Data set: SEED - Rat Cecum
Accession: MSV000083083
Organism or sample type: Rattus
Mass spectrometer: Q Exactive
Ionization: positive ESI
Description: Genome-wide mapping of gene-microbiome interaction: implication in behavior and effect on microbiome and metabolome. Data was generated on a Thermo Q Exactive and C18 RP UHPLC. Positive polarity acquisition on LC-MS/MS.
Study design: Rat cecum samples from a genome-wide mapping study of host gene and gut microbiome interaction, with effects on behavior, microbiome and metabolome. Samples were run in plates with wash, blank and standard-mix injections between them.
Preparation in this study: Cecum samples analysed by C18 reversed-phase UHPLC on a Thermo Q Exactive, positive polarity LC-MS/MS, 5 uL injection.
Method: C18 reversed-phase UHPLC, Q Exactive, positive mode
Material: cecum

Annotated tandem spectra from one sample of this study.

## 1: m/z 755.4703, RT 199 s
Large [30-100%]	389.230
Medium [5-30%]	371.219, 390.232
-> Composition C42H68NaO10+; not identified further. Class: Fatty Acyls. Estimated probability 0.95.
Peaks: 371.219 C21H32NaO4+; 389.230 C21H34NaO5+

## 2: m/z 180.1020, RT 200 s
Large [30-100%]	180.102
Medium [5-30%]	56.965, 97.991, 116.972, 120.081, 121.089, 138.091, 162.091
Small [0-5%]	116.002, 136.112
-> Composition C10H14NO2+; not identified further. Estimated probability 0.99.
Peaks: 120.081 C8H10N+; 121.089 C8H11N+•; 136.112 C9H14N+; 138.091 C8H12NO+; 162.091 C10H12NO+; 180.102 C10H14NO2+ (precursor)

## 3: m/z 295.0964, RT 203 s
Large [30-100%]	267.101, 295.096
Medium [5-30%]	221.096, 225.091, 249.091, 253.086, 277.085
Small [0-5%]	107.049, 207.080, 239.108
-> Composition C18H15O4+; not identified further. Estimated probability 1.00.
Peaks: 221.096 C16H13O+; 225.091 C15H13O2+; 249.091 C17H13O2+; 253.086 C16H13O3+; 267.101 C17H15O3+; 277.085 C18H13O3+; 295.096 C18H15O4+ (precursor)

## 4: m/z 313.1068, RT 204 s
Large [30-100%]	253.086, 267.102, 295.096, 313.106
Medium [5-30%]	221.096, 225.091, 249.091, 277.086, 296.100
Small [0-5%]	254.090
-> C18H17O5+; most likely C18H16O5 as [M+H]+. No structure assigned. Estimated probability 0.90.
Peaks: 221.096 C16H13O+; 225.091 C15H13O2+; 249.091 C17H13O2+; 253.086 C16H13O3+; 267.102 C17H15O3+; 277.086 C18H13O3+; 295.096 C18H15O4+; 313.106 C18H17O5+ (precursor)

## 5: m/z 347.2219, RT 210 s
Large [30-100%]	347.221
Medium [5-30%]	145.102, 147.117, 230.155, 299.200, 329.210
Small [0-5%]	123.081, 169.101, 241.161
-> C21H31O4+; most likely C21H30O4 as [M+H]+. No structure assigned. Class: Steroids and steroid derivatives. Estimated probability 0.94.
Peaks: 123.081 C8H11O+; 145.102 C11H13+; 147.117 C11H15+; 169.101 C13H13+; 299.200 C20H27O2+; 329.210 C21H29O3+; 347.221 C21H31O4+ (precursor)
Chance of each structure for C21H30O4 [M+H]+: Corticosterone, CC12CCC(=O)C=C1CCC1C2C(O)CC2(C)C(C(=O)CO)CCC12: 0.18; 18-Hydroxy-11-deoxycorticosterone, CC12CCC(=O)C=C1CCC1C2CCC2(CO)C(C(=O)CO)CCC12: 0.15; 19-Hydroxydeoxycorticosterone, CC12CCC3C(CCC4=CC(=O)CCC43CO)C1CCC2C(=O)CO: 0.05; something else: 0.62

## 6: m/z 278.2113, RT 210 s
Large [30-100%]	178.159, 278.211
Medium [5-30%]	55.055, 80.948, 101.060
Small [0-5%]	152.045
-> Composition C17H28NO2+; not identified further. Estimated probability 1.00.
Peaks: 55.055 C4H7+; 101.060 C5H9O2+; 178.159 C12H20N+; 278.211 C17H28NO2+ (precursor)

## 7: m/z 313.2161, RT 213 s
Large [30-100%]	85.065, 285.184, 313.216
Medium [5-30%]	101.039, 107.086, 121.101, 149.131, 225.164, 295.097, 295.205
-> Composition C21H29O2+; not identified further. Class: Steroids and steroid derivatives. Estimated probability 1.00.
Peaks: 85.065 C5H9O+; 101.039 C8H5+; 107.086 C8H11+; 121.101 C9H13+; 225.164 C17H21+; 285.184 C19H25O2+; 295.205 C21H27O+; 313.216 C21H29O2+ (precursor)
Chance of each structure for C21H28O2 [M+H]+: dydrogesterone, CC(=O)C1CCC2C3C=CC4=CC(=O)CCC4(C)C3CCC12C: 0.35; CC(=O)C1CCC2C3C(=O)C=C4C=CCCC4(C)C3CCC12C: 0.15; CC(=O)C1CCC2C3CC=C4C=CCCC4(C)C3C(=O)CC12C: 0.12; CC(=O)C1CCC2C3CC(=O)C4=CC=CCC4(C)C3CCC12C: 0.07; CC(=O)C1CCC2C3C=CC4=CCC(=O)CC4(C)C3CCC12C: 0.04; something else: 0.27

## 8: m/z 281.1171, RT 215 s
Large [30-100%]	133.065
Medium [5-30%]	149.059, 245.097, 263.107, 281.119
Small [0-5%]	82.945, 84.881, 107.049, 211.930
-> Composition C18H17O3+; not identified further. Estimated probability 0.98.
Peaks: 107.049 C7H7O+; 133.065 C9H9O+; 149.059 C9H9O2+; 263.107 C18H15O2+; 281.119 C18H17O3+ (precursor)
Chance of each structure for C18H18O4 [M+H-H2O]+: Enterolactone, O=C1OCC(Cc2cccc(O)c2)C1Cc1cccc(O)c1: 0.30; something else: 0.70

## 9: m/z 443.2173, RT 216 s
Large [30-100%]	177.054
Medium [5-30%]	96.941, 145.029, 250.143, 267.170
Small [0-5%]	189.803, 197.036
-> Composition C24H31N2O6+; not identified further. Class: Cinnamic acids and derivatives. Estimated probability 0.95.
Peaks: 145.029 C9H5O2+; 177.054 C10H9O3+; 250.143 C14H20NO3+; 267.170 C14H23N2O3+

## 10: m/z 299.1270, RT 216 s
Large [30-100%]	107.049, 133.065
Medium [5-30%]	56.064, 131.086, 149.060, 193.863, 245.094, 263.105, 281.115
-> Enterolactone, C18H18O4, [M+H]+, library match (level 2). SMILES c1c(O)cccc1CC1C(=O)OCC1Cc1cccc(O)c1.
Peaks: 107.049 C7H7O+ (piece *Cc1cccc(O)c1); 133.065 C9H9O+; 149.060 C9H9O2+

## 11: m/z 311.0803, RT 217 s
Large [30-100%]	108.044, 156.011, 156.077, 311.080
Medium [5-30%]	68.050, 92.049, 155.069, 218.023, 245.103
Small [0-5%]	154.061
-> Neutral formula C12H14N4O4S ([M+H]+); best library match Sulfadimethoxine, SMILES COc1cc(NS(=O)(=O)c2ccc(N)cc2)nc(OC)n1. The isomer Sulfadoxine (COc1ncnc(NS(=O)(=O)c2ccc(N)cc2)c1OC) fits about as well. (Benzenoids / Benzene and substituted derivatives).
Peaks: 92.049 C6H6N+; 108.044 C6H6NO+; 154.061 C6H8N3O2+; 156.011 C6H6NO2S+; 156.077 C6H10N3O2+; 218.023 C6H8N3O4S+; 245.103 C12H13N4O2+; 311.080 C12H15N4O4S+ (precursor)

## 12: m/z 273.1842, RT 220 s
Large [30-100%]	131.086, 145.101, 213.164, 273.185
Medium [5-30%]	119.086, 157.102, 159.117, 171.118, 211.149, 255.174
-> Composition C18H25O2+; not identified further. Estimated probability 1.00.
Peaks: 119.086 C9H11+; 131.086 C10H11+; 145.101 C11H13+; 157.102 C12H13+; 159.117 C12H15+; 171.118 C13H15+; 213.164 C16H21+; 255.174 C18H23O+; 273.185 C18H25O2+ (precursor)

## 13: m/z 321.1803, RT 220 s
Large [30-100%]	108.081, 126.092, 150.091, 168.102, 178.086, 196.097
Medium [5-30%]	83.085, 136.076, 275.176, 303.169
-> C17H25N2O4+; most likely C17H24N2O4 as [M+H]+. No structure assigned. Estimated probability 0.91.
Peaks: 83.085 C6H11+; 108.081 C7H10N+; 126.092 C7H12NO+; 136.076 C8H10NO+; 150.091 C9H12NO+; 168.102 C9H14NO2+; 178.086 C10H12NO2+; 196.097 C10H14NO3+; 275.176 C16H23N2O2+; 303.169 C17H23N2O3+

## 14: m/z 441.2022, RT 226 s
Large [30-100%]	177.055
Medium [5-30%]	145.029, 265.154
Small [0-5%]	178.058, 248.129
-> Neutral formula C24H28N2O6 ([M+H]+); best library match Diferuloyl putrescine, SMILES COc1cc(C=CC(=O)NCCCCNC(=O)C=Cc2ccc(O)c(OC)c2)ccc1O. Regioisomers cannot be ruled out by MS2.
Peaks: 145.029 C9H5O2+; 177.055 C10H9O3+ feruloyl acylium; 248.129 C14H18NO3+ (piece *CCCCNC(=O)C=Cc1ccc(O)c(OC)c1); 265.154 C14H21N2O3+ (piece *NCCCCNC(=O)C=Cc1ccc(O)c(OC)c1)

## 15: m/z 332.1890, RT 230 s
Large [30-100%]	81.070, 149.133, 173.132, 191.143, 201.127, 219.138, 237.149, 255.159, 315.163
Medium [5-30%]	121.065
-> Composition C16H30NO4S+; not identified further. Estimated probability 0.90.
Peaks: 81.070 C6H9+; 121.065 C8H9O+; 149.133 C11H17+; 173.132 C13H17+; 191.143 C13H19O+; 201.127 C14H17O+; 219.138 C14H19O2+; 237.149 C14H21O3+; 255.159 C14H23O4+; 315.163 C16H27O4S+

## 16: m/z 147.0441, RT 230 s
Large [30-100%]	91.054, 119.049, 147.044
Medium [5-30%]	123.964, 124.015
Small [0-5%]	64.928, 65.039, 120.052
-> Composition C9H7O2+; not identified further. May be an in-source fragment. Estimated probability 1.00.
Peaks: 91.054 C7H7+; 119.049 C8H7O+; 147.044 C9H7O2+ (precursor)

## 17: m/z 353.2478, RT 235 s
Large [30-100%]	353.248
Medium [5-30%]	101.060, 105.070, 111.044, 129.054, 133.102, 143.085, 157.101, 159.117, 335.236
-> Tentative composition C24H33O2+. Estimated probability 0.88.
Peaks: 101.060 C5H9O2+; 105.070 C8H9+; 111.044 C6H7O2+; 133.102 C10H13+; 143.085 C11H11+; 157.101 C12H13+; 159.117 C12H15+; 335.236 C24H31O+; 353.248 C24H33O2+ (precursor)

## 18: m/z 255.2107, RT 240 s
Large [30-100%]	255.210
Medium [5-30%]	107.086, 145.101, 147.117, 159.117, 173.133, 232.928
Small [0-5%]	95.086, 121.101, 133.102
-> Composition C19H27+; not identified further. Estimated probability 1.00.
Peaks: 95.086 C7H11+; 107.086 C8H11+; 121.101 C9H13+; 145.101 C11H13+; 147.117 C11H15+; 159.117 C12H15+; 173.133 C13H17+; 255.210 C19H27+ (precursor)
Chance of each structure for C19H30O2 [M+H-2H2O]+: CC12C=CCC1C1C(O)CC3CC(O)CCC3(C)C1CC2: 0.07; CC12C=CC3C(CCC4CC(O)CCC43C)C1CCC2O: 0.05; Cetadiol, CC12CCC3C(CC=C4CC(O)CCC43C)C1CC(O)C2: 0.03; something else: 0.85

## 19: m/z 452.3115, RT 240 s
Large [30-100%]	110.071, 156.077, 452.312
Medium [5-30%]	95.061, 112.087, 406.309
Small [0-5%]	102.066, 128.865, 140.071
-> C24H42N3O5+; most likely C24H41N3O5 as [M+H]+. No structure assigned. Class: Carboxylic acids and derivatives. Estimated probability 0.93.
Peaks: 95.061 C5H7N2+; 110.071 C5H8N3+; 112.087 C5H10N3+; 140.071 C7H10NO2+; 156.077 C6H10N3O2+; 452.312 C24H42N3O5+ (precursor)
Chance of each structure for C24H41N3O5 [M+H]+: O=C(O)CCCCCCCCCCCCCCCCC(=O)NC(Cc1cnc[nH]1)C(=O)O (in silico): 0.12; O=C(CCCCCCCC1OC1CCCCCCCCO)NC(Cc1cnc[nH]1)C(=O)O (in silico): 0.04; something else: 0.84

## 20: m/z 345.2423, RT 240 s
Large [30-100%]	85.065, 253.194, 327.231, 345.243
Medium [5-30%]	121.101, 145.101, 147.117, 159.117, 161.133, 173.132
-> Composition C22H33O3+; not identified further. Estimated probability 1.00.
Peaks: 85.065 C5H9O+; 121.101 C9H13+; 145.101 C11H13+; 147.117 C11H15+; 159.117 C12H15+; 161.133 C12H17+; 173.132 C13H17+; 253.194 C19H25+; 327.231 C22H31O2+; 345.243 C22H33O3+ (precursor)
